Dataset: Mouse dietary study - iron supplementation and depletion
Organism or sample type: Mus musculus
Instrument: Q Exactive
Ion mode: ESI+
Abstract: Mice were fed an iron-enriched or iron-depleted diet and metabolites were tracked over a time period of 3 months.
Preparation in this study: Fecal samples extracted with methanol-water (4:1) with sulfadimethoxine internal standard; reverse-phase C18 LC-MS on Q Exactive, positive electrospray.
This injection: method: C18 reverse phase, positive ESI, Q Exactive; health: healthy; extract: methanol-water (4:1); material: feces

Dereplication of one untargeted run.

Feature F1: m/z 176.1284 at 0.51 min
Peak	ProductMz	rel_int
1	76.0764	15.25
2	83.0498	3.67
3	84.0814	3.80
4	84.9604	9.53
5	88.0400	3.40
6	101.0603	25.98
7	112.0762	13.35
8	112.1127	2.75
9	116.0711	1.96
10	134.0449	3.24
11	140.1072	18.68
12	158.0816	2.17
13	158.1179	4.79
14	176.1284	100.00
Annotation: Ion C8H18NO3+, likely [M+H]+ of C8H17NO3; structure open. (p = 0.97).
Candidates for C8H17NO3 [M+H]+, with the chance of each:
  5-(3-hydroxypropylamino)pentanoic acid, O=C(O)CCCCNCCCO 0.26
  none of these 0.74
Peak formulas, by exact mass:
  176.1284 C8H18NO3+ (precursor)
  158.1179 C8H16NO2+
  140.1072 C8H14NO+
  116.0711 C5H10NO2+
  112.1127 C7H14N+
  112.0762 C6H10NO+
  101.0603 C5H9O2+
  88.0400 C3H6NO2+
  84.0814 C5H10N+
  83.0498 C5H7O+
  76.0764 C3H10NO+

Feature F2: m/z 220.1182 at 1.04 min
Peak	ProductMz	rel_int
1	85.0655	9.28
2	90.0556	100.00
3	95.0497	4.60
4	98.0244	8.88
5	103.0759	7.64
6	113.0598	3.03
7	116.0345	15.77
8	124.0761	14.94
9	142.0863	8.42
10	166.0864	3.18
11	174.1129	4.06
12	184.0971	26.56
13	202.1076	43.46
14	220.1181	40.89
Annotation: Neutral formula C9H17NO5 ([M+H]+); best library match pantothenic acid, SMILES CC(C)(CO)C(O)C(=O)NCCC(=O)O.
Peak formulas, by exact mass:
  220.1181 C9H18NO5+ (precursor)
  202.1076 C9H16NO4+
  184.0971 C9H14NO3+
  174.1129 C8H16NO3+
  166.0864 C9H12NO2+
  142.0863 C7H12NO2+
  124.0761 C7H10NO+
  116.0345 C4H6NO3+ (piece *C(=O)NCCC(=O)O)
  113.0598 C6H9O2+
  103.0759 C5H11O2+ (piece *C(O)C(C)(C)CO)
  98.0244 C4H4NO2+
  95.0497 C6H7O+
  90.0556 C3H8NO2+
  85.0655 C5H9O+

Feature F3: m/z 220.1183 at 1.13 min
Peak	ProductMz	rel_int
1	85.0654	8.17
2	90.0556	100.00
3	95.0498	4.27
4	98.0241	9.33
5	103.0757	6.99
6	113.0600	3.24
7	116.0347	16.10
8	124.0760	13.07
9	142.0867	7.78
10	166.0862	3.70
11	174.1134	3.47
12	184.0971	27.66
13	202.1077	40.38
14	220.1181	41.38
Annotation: Putatively pantothenic acid (C9H17NO5, [M+H]+): C(=O)(O)CCNC(=O)C(O)C(C)(C)CO.
Peak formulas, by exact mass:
  220.1181 C9H18NO5+ (precursor)
  202.1077 C9H16NO4+
  184.0971 C9H14NO3+
  174.1134 C8H16NO3+
  166.0862 C9H12NO2+
  142.0867 C7H12NO2+
  124.0760 C7H10NO+
  116.0347 C4H6NO3+ (piece *C(=O)NCCC(=O)O)
  113.0600 C6H9O2+
  103.0757 C5H11O2+ (piece *C(O)C(C)(C)CO)
  98.0241 C4H4NO2+
  95.0498 C6H7O+
  90.0556 C3H8NO2+
  85.0654 C5H9O+

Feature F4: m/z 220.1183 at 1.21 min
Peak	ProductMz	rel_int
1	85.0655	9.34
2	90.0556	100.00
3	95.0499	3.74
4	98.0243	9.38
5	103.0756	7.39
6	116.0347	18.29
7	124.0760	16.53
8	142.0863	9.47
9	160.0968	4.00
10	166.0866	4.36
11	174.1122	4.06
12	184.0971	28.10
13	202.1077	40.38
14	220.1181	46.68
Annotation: Putatively pantothenic acid (C9H17NO5, [M+H]+): CC(C)(CO)C(O)C(=O)NCCC(=O)O.
Peak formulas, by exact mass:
  220.1181 C9H18NO5+ (precursor)
  202.1077 C9H16NO4+
  184.0971 C9H14NO3+
  174.1122 C8H16NO3+
  166.0866 C9H12NO2+
  160.0968 C7H14NO3+ (piece *CNC(=O)C(O)C(C)(C)CO)
  142.0863 C7H12NO2+
  124.0760 C7H10NO+
  116.0347 C4H6NO3+ (piece *C(=O)NCCC(=O)O)
  103.0756 C5H11O2+ (piece *C(O)C(C)(C)CO)
  98.0243 C4H4NO2+
  95.0499 C6H7O+
  90.0556 C3H8NO2+
  85.0655 C5H9O+

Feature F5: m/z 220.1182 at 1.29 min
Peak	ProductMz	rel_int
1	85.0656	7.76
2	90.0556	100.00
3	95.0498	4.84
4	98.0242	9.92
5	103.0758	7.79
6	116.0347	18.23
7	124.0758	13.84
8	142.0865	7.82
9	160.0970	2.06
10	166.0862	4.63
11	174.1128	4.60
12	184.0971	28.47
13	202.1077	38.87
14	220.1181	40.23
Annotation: [M+H]+, C9H17NO5, CC(C)(CO)C(O)C(=O)NCCC(=O)O, pantothenic acid [level 2].
Peak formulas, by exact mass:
  220.1181 C9H18NO5+ (precursor)
  202.1077 C9H16NO4+
  184.0971 C9H14NO3+
  174.1128 C8H16NO3+
  166.0862 C9H12NO2+
  160.0970 C7H14NO3+ (piece *CNC(=O)C(O)C(C)(C)CO)
  142.0865 C7H12NO2+
  124.0758 C7H10NO+
  116.0347 C4H6NO3+ (piece *C(=O)NCCC(=O)O)
  103.0758 C5H11O2+ (piece *C(O)C(C)(C)CO)
  98.0242 C4H4NO2+
  95.0498 C6H7O+
  90.0556 C3H8NO2+
  85.0656 C5H9O+

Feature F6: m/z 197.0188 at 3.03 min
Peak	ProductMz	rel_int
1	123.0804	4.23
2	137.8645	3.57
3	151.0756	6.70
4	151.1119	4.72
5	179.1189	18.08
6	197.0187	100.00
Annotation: Not annotated.

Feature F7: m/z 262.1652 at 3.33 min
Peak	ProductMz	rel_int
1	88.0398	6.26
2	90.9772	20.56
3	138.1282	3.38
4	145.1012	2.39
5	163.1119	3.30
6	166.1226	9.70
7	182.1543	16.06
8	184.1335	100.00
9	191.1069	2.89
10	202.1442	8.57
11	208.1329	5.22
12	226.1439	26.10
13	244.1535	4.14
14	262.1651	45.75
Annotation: Ion C12H24NO5+, likely [M+H]+ of C12H23NO5; structure open. (p = 1.00).
Peak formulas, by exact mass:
  262.1651 C12H24NO5+ (precursor)
  226.1439 C12H20NO3+
  202.1442 C10H20NO3+
  184.1335 C10H18NO2+
  182.1543 C11H20NO+
  166.1226 C10H16NO+
  88.0398 C3H6NO2+

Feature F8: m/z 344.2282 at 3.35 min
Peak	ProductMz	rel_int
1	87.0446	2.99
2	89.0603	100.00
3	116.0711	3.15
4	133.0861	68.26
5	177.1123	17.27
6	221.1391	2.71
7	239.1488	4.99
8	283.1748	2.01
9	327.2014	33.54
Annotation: [M+NH4]+ of C14H30O8: heptaethylene glycol, OCCOCCOCCOCCOCCOCCOCCO. Class: Organooxygen compounds. (p = 0.96).
Candidates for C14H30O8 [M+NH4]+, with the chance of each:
  heptaethylene glycol, OCCOCCOCCOCCOCCOCCOCCO 0.96
  none of these 0.04
Peak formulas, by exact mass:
  327.2014 C14H31O8+
  239.1488 C10H23O6+ (piece *OCCOCCOCCOCCOCCO)
  177.1123 C8H17O4+ (piece *CCOCCOCCOCCO)
  133.0861 C6H13O3+ (piece *CCOCCOCCO)
  89.0603 C4H9O2+ (piece *CCOCCO)

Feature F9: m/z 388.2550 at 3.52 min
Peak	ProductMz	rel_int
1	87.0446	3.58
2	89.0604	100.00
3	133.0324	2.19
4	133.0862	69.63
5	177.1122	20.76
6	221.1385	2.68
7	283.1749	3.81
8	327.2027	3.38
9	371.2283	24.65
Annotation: [M+NH4]+ of C16H34O9: Octaethylene glycol, OCCOCCOCCOCCOCCOCCOCCOCCO. (p = 0.91).
Candidates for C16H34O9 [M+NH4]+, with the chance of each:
  Octaethylene glycol, OCCOCCOCCOCCOCCOCCOCCOCCO 0.91
  none of these 0.09
Peak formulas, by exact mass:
  371.2283 C16H35O9+
  177.1122 C8H17O4+ (piece *CCOCCOCCOCCO)
  133.0862 C6H13O3+ (piece *CCOCCOCCO)
  89.0604 C4H9O2+ (piece *CCOCCO)

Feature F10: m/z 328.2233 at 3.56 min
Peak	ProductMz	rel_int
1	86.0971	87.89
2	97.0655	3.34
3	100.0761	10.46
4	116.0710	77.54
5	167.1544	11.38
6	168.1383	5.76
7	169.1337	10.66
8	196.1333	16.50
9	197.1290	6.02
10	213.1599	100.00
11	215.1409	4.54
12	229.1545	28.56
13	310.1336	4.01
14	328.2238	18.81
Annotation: Ion C16H30N3O4+, likely [M+H]+ of C16H29N3O4; structure open. Class: Carboxylic acids and derivatives. (p = 0.98).
Candidates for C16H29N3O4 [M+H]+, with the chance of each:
  Val-Leu-Pro, CC(C)CC(NC(=O)C(N)C(C)C)C(=O)N1CCCC1C(=O)O 0.15
  Val-Ile-Pro, CCC(C)C(NC(=O)C(N)C(C)C)C(=O)N1CCCC1C(=O)O 0.10
  Ile-Val-Pro, CCC(C)C(N)C(=O)NC(C(=O)N1CCCC1C(=O)O)C(C)C 0.05
  Leu-Val-Pro, CC(C)CC(N)C(=O)NC(C(=O)N1CCCC1C(=O)O)C(C)C 0.05
  none of these 0.65
Peak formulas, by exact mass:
  328.2238 C16H30N3O4+ (precursor)
  229.1545 C11H21N2O3+
  213.1599 C11H21N2O2+
  197.1290 C10H17N2O2+
  196.1333 C11H18NO2+
  169.1337 C9H17N2O+
  168.1383 C10H18NO+
  167.1544 C10H19N2+
  116.0710 C5H10NO2+
  100.0761 C5H10NO+
  86.0971 C5H12N+

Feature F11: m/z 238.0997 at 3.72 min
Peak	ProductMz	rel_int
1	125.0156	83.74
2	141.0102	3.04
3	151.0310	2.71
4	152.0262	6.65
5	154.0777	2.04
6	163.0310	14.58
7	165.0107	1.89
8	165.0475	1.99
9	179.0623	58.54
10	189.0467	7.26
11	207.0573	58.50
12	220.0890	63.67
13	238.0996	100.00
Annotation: C13H16ClNO, seen as [M+H]+. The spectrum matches Ketamine, CNC1(c2ccccc2Cl)CCCCC1=O (MSI level 2).
Peak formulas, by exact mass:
  238.0996 C13H17ClNO+ (precursor)
  220.0890 C13H15ClN+
  207.0573 C12H12ClO+
  189.0467 C12H10Cl+
  179.0623 C11H12Cl+
  165.0475 C10H10Cl+
  165.0107 C9H6ClO+
  163.0310 C10H8Cl+
  152.0262 C8H7ClN+
  151.0310 C9H8Cl+
  141.0102 C7H6ClO+
  125.0156 C7H6Cl+ chlorobenzyl

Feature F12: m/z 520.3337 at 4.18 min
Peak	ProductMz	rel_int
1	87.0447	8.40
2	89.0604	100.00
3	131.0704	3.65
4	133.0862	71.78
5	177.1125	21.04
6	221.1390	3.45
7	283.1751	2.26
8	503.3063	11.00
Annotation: Neutral formula C22H46O12 ([M+NH4]+); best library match undecaethylene glycol, SMILES OCCOCCOCCOCCOCCOCCOCCOCCOCCOCCOCCO.
Peak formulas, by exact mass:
  503.3063 C22H47O12+
  221.1390 C10H21O5+ (piece *CCOCCOCCOCCOCCO)
  177.1125 C8H17O4+ (piece *CCOCCOCCOCCO)
  133.0862 C6H13O3+ (piece *CCOCCOCCO)
  131.0704 C6H11O3+
  89.0604 C4H9O2+ (piece *CCOCCO)
  87.0447 C4H7O2+

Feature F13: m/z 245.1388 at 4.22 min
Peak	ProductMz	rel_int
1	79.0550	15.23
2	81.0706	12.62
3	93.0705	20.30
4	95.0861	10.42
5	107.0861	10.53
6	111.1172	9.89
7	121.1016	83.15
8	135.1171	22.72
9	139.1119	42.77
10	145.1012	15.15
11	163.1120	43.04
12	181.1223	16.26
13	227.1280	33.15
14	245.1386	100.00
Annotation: Ion C12H21O5+, likely [M+H]+ of C12H20O5; structure open. (p = 0.94).
Candidates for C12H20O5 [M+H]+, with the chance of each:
  Pandangolide 1a, CC1CCCCCC(O)C(=O)C(O)CC(=O)O1 0.09
  6-[5-(carboxymethyl)oxolan-2-yl]hexanoic acid, O=C(O)CCCCCC1CCC(CC(=O)O)O1 0.05
  O=C(O)CCCCCCCC1OC(=O)CC1O 0.03
  none of these 0.83
Peak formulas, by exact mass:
  245.1386 C12H21O5+ (precursor)
  227.1280 C12H19O4+
  181.1223 C11H17O2+
  163.1120 C11H15O+
  145.1012 C11H13+
  139.1119 C9H15O+
  135.1171 C10H15+
  121.1016 C9H13+
  111.1172 C8H15+
  107.0861 C8H11+
  95.0861 C7H11+
  93.0705 C7H9+
  81.0706 C6H9+
  79.0550 C6H7+

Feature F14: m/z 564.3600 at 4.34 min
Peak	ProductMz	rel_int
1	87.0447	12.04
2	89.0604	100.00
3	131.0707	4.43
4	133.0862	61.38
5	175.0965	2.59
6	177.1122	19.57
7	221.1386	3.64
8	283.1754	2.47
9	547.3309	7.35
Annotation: Neutral formula C24H50O13 ([M+NH4]+); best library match dodecaethylene glycol, SMILES OCCOCCOCCOCCOCCOCCOCCOCCOCCOCCOCCOCCO.
Peak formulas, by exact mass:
  221.1386 C10H21O5+ (piece *CCOCCOCCOCCOCCO)
  177.1122 C8H17O4+ (piece *CCOCCOCCOCCO)
  175.0965 C8H15O4+
  133.0862 C6H13O3+ (piece *CCOCCOCCO)
  131.0707 C6H11O3+
  89.0604 C4H9O2+ (piece *CCOCCO)
  87.0447 C4H7O2+

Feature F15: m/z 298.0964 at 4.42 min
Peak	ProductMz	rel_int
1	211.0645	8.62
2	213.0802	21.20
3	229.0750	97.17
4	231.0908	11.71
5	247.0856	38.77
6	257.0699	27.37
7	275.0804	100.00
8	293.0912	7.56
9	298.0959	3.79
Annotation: No confident match or formula.

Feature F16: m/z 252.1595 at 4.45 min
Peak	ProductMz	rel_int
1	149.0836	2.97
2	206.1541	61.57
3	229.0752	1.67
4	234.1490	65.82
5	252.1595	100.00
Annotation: Ion C14H22NO3+, likely [M+H]+ of C14H21NO3; structure open. (p = 0.93).
Candidates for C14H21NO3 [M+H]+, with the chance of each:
  CC(C)CC(NCCc1ccc(O)cc1)C(=O)O 0.10
  8-(5-hydroxy-6-methyl-2-pyridinyl)octanoic acid, Cc1nc(CCCCCCCC(=O)O)ccc1O 0.06
  2-[(2-hydroxy-2-phenylethyl)amino]-4-methylpentanoic acid, CC(C)CC(NCC(O)c1ccccc1)C(=O)O 0.05
  none of these 0.79
Peak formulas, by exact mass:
  252.1595 C14H22NO3+ (precursor)
  234.1490 C14H20NO2+
  206.1541 C13H20NO+

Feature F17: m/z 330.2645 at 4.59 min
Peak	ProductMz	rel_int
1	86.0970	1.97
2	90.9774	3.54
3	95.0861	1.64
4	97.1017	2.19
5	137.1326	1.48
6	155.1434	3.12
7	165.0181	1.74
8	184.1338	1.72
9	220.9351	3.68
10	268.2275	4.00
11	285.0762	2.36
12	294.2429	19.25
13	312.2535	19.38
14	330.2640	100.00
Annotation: Ion C18H36NO4+, likely [M+H]+ of C18H35NO4; structure open. (p = 0.82).
Peak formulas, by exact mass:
  330.2640 C18H36NO4+ (precursor)
  312.2535 C18H34NO3+
  294.2429 C18H32NO2+
  268.2275 C16H30NO2+
  184.1338 C10H18NO2+
  155.1434 C10H19O+
  137.1326 C10H17+
  97.1017 C7H13+
  95.0861 C7H11+
  86.0970 C5H12N+

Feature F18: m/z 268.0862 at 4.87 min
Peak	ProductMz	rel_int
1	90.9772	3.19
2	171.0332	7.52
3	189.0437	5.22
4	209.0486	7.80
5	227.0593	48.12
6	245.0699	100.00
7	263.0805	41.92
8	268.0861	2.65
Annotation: Unassigned.

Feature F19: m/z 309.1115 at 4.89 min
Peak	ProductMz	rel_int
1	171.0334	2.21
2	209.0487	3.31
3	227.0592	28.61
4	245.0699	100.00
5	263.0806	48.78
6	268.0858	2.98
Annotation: No confident match or formula.

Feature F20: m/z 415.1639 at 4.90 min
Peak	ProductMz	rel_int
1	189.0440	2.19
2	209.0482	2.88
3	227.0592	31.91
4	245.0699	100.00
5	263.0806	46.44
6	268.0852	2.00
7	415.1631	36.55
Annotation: Unassigned.

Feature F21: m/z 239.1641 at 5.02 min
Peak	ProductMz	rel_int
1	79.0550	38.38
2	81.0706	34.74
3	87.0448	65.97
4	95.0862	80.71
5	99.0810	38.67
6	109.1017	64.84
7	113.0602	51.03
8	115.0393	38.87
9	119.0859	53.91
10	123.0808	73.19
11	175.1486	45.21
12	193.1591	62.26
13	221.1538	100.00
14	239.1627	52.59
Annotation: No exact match. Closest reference: 5-hydroxyculmorin, CC1(C)C(O)CCC2(C)C3C(O)CC2(C)C(O)C31 ([M+H-H2O]+ 237.1849), shifted by +1.9793 (+O -CH2). (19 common, 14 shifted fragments) Ion formula C14H23O3+. The link is tentative.
Peak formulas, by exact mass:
  239.1627 C14H23O3+ (precursor)
  221.1538 C14H21O2+
  193.1591 C13H21O+
  175.1486 C13H19+
  123.0808 C8H11O+
  119.0859 C9H11+
  113.0602 C6H9O2+
  109.1017 C8H13+
  99.0810 C6H11O+
  95.0862 C7H11+
  87.0448 C4H7O2+
  81.0706 C6H9+
  79.0550 C6H7+

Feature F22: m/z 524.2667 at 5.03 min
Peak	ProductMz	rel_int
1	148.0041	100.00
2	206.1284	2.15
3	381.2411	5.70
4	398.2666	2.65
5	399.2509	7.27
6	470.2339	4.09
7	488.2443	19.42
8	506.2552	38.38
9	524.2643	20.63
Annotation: Ion C25H43NNaO7S+, likely [M+Na]+ of C25H43NO7S; structure open. (p = 0.96).
Candidates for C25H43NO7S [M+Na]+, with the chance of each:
  CC(CC(=O)NCCS(=O)(=O)O)C1CCC2C3C(O)C(O)C4CC(O)CCC4(C)C3CCC12C (in silico) 0.10
  CC12CCC(O)CC1CC(O)C1C2CC(O)C2(C)C(CCCC(=O)NCCS(=O)(=O)O)CCC12 0.03
  none of these 0.87
Peak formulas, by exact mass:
  524.2643 C25H43NNaO7S+ (precursor)
  506.2552 C25H41NNaO6S+
  399.2509 C23H36NaO4+

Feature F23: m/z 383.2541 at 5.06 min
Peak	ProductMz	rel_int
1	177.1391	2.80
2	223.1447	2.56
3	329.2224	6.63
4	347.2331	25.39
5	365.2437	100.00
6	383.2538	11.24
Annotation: Ion C20H35N2O5+, likely [M+H]+ of C20H34N2O5; structure open. (p = 0.92).
Candidates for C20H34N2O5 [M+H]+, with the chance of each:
  CCCCCC(O)c1c(C=CC(O)C(O)CCCC(=O)OC)nc(C)n1C 0.18
  CC1(C(O)CCN2C(=O)NC(=O)C2CCCCCCC(=O)O)CCCCC1 0.06
  CC1(CCCCCCC(=O)O)C(=O)NC(=O)N1CCC(O)C1CCCCC1 0.06
  CC1CCC(C(O)CCn2c(CCCCCCC(=O)O)c(O)[nH]c2=O)CC1 0.04
  none of these 0.66
Peak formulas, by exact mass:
  383.2538 C20H35N2O5+ (precursor)
  365.2437 C20H33N2O4+
  347.2331 C20H31N2O3+
  329.2224 C20H29N2O2+

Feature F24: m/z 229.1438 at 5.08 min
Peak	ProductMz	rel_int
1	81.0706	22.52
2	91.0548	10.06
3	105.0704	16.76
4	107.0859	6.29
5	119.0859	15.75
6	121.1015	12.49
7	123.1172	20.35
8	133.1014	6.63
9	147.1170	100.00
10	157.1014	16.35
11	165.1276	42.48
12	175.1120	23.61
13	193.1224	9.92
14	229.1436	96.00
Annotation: Tentative: FA 12:2;O2 (C12H20O4, [M+H]+).
Peak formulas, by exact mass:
  229.1436 C12H21O4+ (precursor)
  193.1224 C12H17O2+
  175.1120 C12H15O+
  165.1276 C11H17O+
  157.1014 C12H13+
  147.1170 C11H15+
  133.1014 C10H13+
  123.1172 C9H15+
  121.1015 C9H13+
  119.0859 C9H11+
  107.0859 C8H11+
  105.0704 C8H9+
  91.0548 C7H7+
  81.0706 C6H9+

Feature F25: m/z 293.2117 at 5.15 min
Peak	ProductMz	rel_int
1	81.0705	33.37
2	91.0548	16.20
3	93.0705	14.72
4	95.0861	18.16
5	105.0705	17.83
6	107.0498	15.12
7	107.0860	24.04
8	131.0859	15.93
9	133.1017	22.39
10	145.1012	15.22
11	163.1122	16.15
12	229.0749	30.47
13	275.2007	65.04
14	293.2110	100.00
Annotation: Ion formula C18H29O3+; adduct and structure open. (p = 1.00).
Candidates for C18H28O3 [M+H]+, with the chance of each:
  FA 18:4+1O, CCC=CCC1C(=O)C=CC1CCCCCCCC(=O)O 0.06
  12,13(S)-EOTrE, CCC=CCC1OC1=CC=CCCCCCCCC(=O)O 0.05
  none of these 0.89
Peak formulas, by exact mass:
  293.2110 C18H29O3+ (precursor)
  275.2007 C18H27O2+
  163.1122 C11H15O+
  145.1012 C11H13+
  133.1017 C10H13+
  131.0859 C10H11+
  107.0860 C8H11+
  107.0498 C7H7O+
  105.0705 C8H9+
  95.0861 C7H11+
  93.0705 C7H9+
  91.0548 C7H7+
  81.0705 C6H9+

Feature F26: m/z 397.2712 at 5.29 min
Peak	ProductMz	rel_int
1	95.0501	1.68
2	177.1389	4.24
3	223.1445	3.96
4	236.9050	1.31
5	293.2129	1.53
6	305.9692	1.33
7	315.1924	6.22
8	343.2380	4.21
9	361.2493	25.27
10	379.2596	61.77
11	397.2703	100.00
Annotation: Ion formula C21H37N2O5+; adduct and structure open. (p = 0.93).
Peak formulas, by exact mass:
  397.2703 C21H37N2O5+ (precursor)
  379.2596 C21H35N2O4+
  361.2493 C21H33N2O3+
  343.2380 C21H31N2O2+
  315.1924 C15H27N2O5+
  223.1445 C12H19N2O2+
  177.1389 C11H17N2+

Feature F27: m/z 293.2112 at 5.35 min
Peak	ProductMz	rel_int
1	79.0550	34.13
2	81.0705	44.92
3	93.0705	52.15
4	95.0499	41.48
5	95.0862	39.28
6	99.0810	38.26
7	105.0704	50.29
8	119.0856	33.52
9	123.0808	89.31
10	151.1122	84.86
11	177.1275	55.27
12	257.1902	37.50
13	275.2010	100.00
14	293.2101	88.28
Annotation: [M+H]+ of C18H28O3. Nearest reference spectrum 8-[3-oxo-2-[(E)-pent-2-enyl]cyclopenten-1-yl]octanoic acid, CCC=CCC1=C(CCCCCCCC(=O)O)CCC1=O; the fit is partial, so an isomer is as likely.
Peak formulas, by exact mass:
  293.2101 C18H29O3+ (precursor)
  275.2010 C18H27O2+
  257.1902 C18H25O+
  177.1275 C12H17O+
  123.0808 C8H11O+
  119.0856 C9H11+
  105.0704 C8H9+
  95.0862 C7H11+
  95.0499 C6H7O+
  93.0705 C7H9+
  81.0705 C6H9+
  79.0550 C6H7+

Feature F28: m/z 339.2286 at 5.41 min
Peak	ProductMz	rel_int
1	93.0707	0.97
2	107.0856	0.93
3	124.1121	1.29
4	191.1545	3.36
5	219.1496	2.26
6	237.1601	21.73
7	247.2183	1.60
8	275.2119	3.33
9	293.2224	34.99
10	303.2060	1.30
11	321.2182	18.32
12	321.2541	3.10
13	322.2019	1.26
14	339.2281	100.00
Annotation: Ion C18H31N2O4+, likely [M+H]+ of C18H30N2O4; structure open. (p = 0.87).
Peak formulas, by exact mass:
  339.2281 C18H31N2O4+ (precursor)
  321.2182 C18H29N2O3+
  293.2224 C17H29N2O2+
  275.2119 C17H27N2O+
  247.2183 C16H27N2+
  237.1601 C13H21N2O2+
  219.1496 C13H19N2O+
  191.1545 C12H19N2+

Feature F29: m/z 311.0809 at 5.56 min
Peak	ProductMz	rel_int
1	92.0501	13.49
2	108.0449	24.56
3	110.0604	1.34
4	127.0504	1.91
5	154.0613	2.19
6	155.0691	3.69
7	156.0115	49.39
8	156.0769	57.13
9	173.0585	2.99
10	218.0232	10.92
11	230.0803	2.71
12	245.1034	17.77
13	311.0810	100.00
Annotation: Sulfadimethoxine, C12H14N4O4S, [M+H]+, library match (level 2). SMILES COc1cc(NS(=O)(=O)c2ccc(N)cc2)nc(OC)n1.
Peak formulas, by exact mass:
  311.0810 C12H15N4O4S+ (precursor)
  245.1034 C12H13N4O2+
  218.0232 C6H8N3O4S+ (piece *S(=O)(=O)Nc1cc(OC)nc(OC)n1)
  156.0769 C6H10N3O2+ (piece *Nc1cc(OC)nc(OC)n1)
  156.0115 C6H6NO2S+ (piece *S(=O)(=O)c1ccc(N)cc1)
  154.0613 C6H8N3O2+ (piece *Nc1cc(OC)nc(OC)n1)
  127.0504 C5H7N2O2+
  110.0604 C6H8NO+
  108.0449 C6H6NO+
  92.0501 C6H6N+ (piece *c1ccc(N)cc1)

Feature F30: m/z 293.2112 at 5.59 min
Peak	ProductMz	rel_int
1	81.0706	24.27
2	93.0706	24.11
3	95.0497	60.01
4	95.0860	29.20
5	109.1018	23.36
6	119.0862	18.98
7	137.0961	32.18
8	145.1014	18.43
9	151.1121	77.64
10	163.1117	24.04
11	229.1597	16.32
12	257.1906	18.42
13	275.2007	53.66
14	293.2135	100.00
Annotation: Ion formula C18H29O3+; adduct and structure open. (p = 1.00).
Peak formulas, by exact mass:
  293.2135 C18H29O3+ (precursor)
  275.2007 C18H27O2+
  257.1906 C18H25O+
  229.1597 C16H21O+
  163.1117 C11H15O+
  151.1121 C10H15O+
  145.1014 C11H13+
  137.0961 C9H13O+
  119.0862 C9H11+
  109.1018 C8H13+
  95.0860 C7H11+
  95.0497 C6H7O+
  93.0706 C7H9+
  81.0706 C6H9+

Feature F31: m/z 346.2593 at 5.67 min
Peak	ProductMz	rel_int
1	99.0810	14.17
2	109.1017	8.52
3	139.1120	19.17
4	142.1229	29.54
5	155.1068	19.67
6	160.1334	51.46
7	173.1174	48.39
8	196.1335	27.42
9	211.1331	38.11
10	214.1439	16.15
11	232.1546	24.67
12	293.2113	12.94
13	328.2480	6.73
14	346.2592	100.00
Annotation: Ion C18H36NO5+, likely [M+H]+ of C18H35NO5; structure open. (p = 0.89).
Peak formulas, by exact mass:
  346.2592 C18H36NO5+ (precursor)
  328.2480 C18H34NO4+
  293.2113 C18H29O3+
  232.1546 C11H22NO4+
  214.1439 C11H20NO3+
  173.1174 C9H17O3+
  160.1334 C8H18NO2+
  155.1068 C9H15O2+
  142.1229 C8H16NO+
  139.1120 C9H15O+
  109.1017 C8H13+
  99.0810 C6H11O+

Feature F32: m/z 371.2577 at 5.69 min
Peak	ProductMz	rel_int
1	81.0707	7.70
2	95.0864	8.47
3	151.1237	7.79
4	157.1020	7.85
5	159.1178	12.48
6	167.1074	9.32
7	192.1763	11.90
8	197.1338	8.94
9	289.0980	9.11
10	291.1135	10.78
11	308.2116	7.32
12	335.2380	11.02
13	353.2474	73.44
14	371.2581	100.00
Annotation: Ion formula C24H35O3+; adduct and structure open. (p = 1.00).
Peak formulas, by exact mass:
  371.2581 C24H35O3+ (precursor)
  353.2474 C24H33O2+
  335.2380 C24H31O+
  197.1338 C15H17+
  167.1074 C10H15O2+
  159.1178 C12H15+
  157.1020 C12H13+
  95.0864 C7H11+
  81.0707 C6H9+

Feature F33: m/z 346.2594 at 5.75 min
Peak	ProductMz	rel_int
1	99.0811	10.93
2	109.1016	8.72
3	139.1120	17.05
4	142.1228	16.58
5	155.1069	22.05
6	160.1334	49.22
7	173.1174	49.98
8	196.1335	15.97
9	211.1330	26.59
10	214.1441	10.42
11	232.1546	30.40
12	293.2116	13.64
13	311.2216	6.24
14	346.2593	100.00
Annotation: Ion C18H36NO5+, likely [M+H]+ of C18H35NO5; structure open. (p = 0.89).
Peak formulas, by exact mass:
  346.2593 C18H36NO5+ (precursor)
  311.2216 C18H31O4+
  293.2116 C18H29O3+
  232.1546 C11H22NO4+
  214.1441 C11H20NO3+
  173.1174 C9H17O3+
  160.1334 C8H18NO2+
  155.1069 C9H15O2+
  142.1228 C8H16NO+
  139.1120 C9H15O+
  109.1016 C8H13+
  99.0811 C6H11O+
